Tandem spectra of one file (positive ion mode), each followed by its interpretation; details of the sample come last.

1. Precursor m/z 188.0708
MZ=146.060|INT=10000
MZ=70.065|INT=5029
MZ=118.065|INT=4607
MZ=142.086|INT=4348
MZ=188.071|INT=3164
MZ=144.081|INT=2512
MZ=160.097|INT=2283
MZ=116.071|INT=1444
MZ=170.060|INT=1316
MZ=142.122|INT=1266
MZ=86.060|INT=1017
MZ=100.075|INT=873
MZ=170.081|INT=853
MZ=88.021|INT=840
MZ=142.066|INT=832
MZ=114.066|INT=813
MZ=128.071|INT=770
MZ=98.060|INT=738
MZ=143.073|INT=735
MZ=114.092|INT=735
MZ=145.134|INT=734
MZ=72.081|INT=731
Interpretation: The ion is C11H10NO2+. Eluted at 2.2 min.
Fragment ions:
- 188.071: C11H10NO2+ (precursor)
- 170.060: C11H8NO+ (loss of H2O)
- 146.060: C9H8NO+ (loss of C2H2O)
- 144.081: C10H10N+ (loss of CO2)
- 142.066: C10H8N+ (loss of CH2O2)
- 118.065: C8H8N+ (loss of C3H2O2)

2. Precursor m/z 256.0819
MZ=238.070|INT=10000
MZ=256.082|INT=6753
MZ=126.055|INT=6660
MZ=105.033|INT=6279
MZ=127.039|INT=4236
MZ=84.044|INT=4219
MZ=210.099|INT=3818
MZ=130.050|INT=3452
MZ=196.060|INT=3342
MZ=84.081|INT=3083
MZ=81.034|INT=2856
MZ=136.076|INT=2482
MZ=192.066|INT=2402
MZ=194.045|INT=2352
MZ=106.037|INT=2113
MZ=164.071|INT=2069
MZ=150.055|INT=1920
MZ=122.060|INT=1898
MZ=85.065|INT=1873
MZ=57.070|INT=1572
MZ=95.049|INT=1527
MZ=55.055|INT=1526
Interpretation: The ion is C11H14NO6+. Eluted at 1.5 min.
Fragment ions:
- 256.082: C11H14NO6+ (precursor)
- 238.070: C11H12NO5+ (loss of H2O)
- 196.060: C9H10NO4+ (loss of C2H4O2)
- 194.045: C9H8NO4+ (loss of C2H6O2)
- 192.066: C10H10NO3+ (loss of CH2O2 + H2O)
- 164.071: C9H10NO2+ (loss of C2H4O4)
- 150.055: C8H8NO2+ (loss of C3H6O4)
- 136.076: C8H10NO+ (loss of C3H4O5)
- 130.050: C5H8NO3+ (loss of C6H6O3)
- 127.039: C6H7O3+ (loss of C5H7NO3)
- 126.055: C6H8NO2+ (loss of C5H6O4)
- 122.060: C7H8NO+ (loss of C4H6O5)
- 105.033: C7H5O+ (loss of C4H9NO5)
- 95.049: C6H7O+ (loss of C5H7NO5)
- 85.065: C5H9O+ (loss of C6H5NO5)
- 84.081: C5H10N+ (loss of C6H4O6)
- 84.044: C4H6NO+ (loss of C7H8O5)
- 81.034: C5H5O+ (loss of C6H9NO5)
- 57.070: C4H9+ (loss of C7H5NO6)
- 55.055: C4H7+

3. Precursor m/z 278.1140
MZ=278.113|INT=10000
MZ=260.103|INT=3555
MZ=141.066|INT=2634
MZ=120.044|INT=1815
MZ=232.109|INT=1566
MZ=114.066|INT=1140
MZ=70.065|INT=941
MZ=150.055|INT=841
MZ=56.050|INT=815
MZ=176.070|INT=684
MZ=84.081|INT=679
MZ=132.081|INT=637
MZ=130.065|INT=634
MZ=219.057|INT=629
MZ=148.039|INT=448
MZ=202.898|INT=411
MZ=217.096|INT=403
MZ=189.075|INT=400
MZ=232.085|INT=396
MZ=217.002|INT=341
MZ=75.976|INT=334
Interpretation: The ion is C13H16N3O4+. Eluted at 3.1 min.
Fragment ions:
- 278.113: C13H16N3O4+ (precursor)
- 260.103: C13H14N3O3+ (loss of H2O)
- 232.109: C12H14N3O2+ (loss of CH2O2)
- 232.085: C12H12N2O3+•
- 217.096: C12H13N2O2+ (loss of CH3NO2)
- 176.070: C10H10NO2+ (loss of C3H6N2O2)
- 150.055: C8H8NO2+ (loss of C5H8N2O2)
- 148.039: C8H6NO2+ (loss of C5H10N2O2)
- 141.066: C6H9N2O2+ (loss of C7H7NO2)
- 132.081: C9H10N+ (loss of C4H6N2O4)
- 130.065: C9H8N+ (loss of C4H8N2O4)
- 120.044: C7H6NO+ (loss of C6H10N2O3)
- 114.066: C4H8N3O+ (loss of C9H8O3)
- 84.081: C5H10N+ (loss of C8H6N2O4)
- 70.065: C4H8N+
- 56.050: C3H6N+

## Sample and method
Source: Mus musculus
Instrument: Q Exactive
Strain: C57BL/6J
Method: Q Exactive
Material: feces
Project: Hyperglycemic Gut Antibiotic Resilience
